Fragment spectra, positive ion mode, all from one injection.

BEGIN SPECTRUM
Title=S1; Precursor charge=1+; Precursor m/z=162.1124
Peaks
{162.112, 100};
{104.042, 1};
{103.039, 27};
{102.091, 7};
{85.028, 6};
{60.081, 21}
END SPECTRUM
Ion formula C7H16NO3+; adduct and structure open. Confidence 1.00. Eluted at 0.2 min.

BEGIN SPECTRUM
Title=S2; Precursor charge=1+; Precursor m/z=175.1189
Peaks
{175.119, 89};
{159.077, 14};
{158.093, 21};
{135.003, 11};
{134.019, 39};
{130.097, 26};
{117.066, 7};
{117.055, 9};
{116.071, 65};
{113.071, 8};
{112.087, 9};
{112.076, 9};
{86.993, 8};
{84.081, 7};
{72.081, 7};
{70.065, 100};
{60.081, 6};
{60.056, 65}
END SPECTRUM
The precursor loses H3N (ammonia) to 158.093. Tentative: Arginine (C6H14N4O2, [M+H]+), OC(=O)C(N)CCCNC(=N)N, or a close isomer. Belongs to Carboxylic acids and derivatives. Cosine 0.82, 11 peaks. Eluted at 0.3 min.

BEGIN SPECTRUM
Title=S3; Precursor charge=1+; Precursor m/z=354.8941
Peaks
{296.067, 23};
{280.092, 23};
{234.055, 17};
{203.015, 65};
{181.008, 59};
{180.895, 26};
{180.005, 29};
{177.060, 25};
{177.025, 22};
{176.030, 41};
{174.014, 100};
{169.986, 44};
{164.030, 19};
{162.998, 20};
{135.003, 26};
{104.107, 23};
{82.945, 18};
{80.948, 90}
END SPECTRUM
Unknown. Eluted at 0.3 min.

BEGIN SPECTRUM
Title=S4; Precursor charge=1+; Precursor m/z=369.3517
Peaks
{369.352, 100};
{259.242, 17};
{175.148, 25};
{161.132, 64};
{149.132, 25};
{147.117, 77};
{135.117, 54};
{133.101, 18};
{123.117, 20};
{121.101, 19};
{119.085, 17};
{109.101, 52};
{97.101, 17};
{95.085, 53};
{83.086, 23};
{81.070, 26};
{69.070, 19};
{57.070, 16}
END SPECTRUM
Peaks explained: 161.132 C12H17+, 147.117 C11H15+. Ion formula C27H45+; adduct and structure open. Class: Steroids and steroid derivatives. Confidence 1.00. Eluted at 0.1 min.

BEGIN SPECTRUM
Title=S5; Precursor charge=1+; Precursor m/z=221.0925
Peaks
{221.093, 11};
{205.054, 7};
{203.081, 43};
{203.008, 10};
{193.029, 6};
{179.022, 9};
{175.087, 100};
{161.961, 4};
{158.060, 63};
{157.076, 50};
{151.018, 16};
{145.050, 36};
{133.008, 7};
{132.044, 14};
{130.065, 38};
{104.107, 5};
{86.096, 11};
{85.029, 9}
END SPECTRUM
Main product ions: 203.081 C11H11N2O2+, 175.087 C10H11N2O+, 158.060 C10H8NO+, 157.076 C10H9N2+. C11H13N2O3+; most likely C11H12N2O3 as [M+H]+. No structure assigned. Confidence 0.96. Eluted at 0.4 min.
Chance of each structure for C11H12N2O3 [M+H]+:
  Oxindolylalanine, NC(CC1C(=O)Nc2ccccc21)C(=O)O (0.33)
  O=C(O)C1CC2(O)c3ccccc3NC2N1 (0.12)
  O=CC1CC2(O)c3ccccc3NC2(O)N1 (0.05)
  none of these (0.50)

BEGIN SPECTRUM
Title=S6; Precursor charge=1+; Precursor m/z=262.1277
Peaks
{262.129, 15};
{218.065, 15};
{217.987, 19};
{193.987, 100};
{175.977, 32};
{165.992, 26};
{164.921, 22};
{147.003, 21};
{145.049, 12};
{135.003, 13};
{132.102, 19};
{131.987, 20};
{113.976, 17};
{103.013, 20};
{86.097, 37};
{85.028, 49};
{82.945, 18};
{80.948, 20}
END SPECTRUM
Fragment formulas: 132.102 C6H14NO2+, 86.097 C5H12N+, 85.028 C4H5O2+. Level 3: CAR 4:1;O2 | C11H19NO6 | [M+H]+. Only the carbons, unsaturation and extra oxygens of the chain are known. Eluted at 0.4 min.

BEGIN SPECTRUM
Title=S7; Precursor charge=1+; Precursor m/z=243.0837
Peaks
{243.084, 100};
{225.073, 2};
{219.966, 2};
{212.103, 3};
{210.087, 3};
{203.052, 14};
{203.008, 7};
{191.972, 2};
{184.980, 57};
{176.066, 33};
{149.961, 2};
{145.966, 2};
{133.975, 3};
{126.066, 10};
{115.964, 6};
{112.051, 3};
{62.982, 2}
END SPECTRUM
No annotation. Eluted at 0.4 min.

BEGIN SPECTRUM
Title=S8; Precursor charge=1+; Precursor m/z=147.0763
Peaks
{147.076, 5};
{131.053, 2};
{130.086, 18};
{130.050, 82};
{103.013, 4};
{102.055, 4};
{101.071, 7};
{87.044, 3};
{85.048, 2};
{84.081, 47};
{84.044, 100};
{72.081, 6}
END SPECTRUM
Fragments: 130.050 C5H8NO3+, 101.071 C4H9N2O+, 84.044 C4H6NO+. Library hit: Glutamine; C5H10N2O3; [M+H]+; NC(=O)CCC(N)C(=O)O. Compound class: Organic acids and derivatives > Carboxylic acids and derivatives. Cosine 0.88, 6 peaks. Eluted at 0.3 min.

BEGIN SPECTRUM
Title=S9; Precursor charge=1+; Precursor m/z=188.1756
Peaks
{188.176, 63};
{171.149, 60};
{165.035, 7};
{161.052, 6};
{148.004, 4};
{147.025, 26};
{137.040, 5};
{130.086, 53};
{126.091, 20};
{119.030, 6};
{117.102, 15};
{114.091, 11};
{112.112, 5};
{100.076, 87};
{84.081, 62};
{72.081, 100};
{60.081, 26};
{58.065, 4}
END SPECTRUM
Assigned ions: 100.076 C5H10NO+, 72.081 C4H10N+. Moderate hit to N1-Acetylspermidine, CC(=O)NCCCNCCCCN; C9H21N3O as [M+H]+. The formula is firmer than the structure. Compound class: Organic acids and derivatives / Carboximidic acids and derivatives. Eluted at 0.3 min.

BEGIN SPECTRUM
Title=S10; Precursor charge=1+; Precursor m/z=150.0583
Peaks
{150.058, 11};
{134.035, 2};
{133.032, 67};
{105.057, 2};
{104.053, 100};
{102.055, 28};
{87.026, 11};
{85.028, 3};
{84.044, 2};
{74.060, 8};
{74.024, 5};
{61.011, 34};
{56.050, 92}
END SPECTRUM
The precursor loses H3N (ammonia) to 133.032, CH2O2 (formic acid (or H2O + CO)) to 104.053, CH4S (methanethiol) to 102.055. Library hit: Methionine; C5H11NO2S; [M+H]+; CSCCC(N)C(=O)O. Belongs to Organic acids and derivatives / Carboxylic acids and derivatives. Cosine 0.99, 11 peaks. Eluted at 0.3 min.

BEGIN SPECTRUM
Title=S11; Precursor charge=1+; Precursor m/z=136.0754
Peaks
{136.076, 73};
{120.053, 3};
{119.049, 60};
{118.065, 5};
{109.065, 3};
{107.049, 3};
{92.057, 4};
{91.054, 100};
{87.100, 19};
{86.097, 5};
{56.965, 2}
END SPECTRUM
Fragment formulas: 119.049 C8H7O+, 118.065 C8H8N+, 91.054 C7H7+. Ion formula C8H10NO+; adduct and structure open. Confidence 1.00. Eluted at 0.4 min.

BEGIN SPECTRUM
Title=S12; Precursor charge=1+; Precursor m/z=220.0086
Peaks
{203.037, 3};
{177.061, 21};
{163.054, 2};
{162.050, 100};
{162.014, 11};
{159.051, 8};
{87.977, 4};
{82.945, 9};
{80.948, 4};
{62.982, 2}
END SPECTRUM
No annotation. Eluted at 0.3 min.
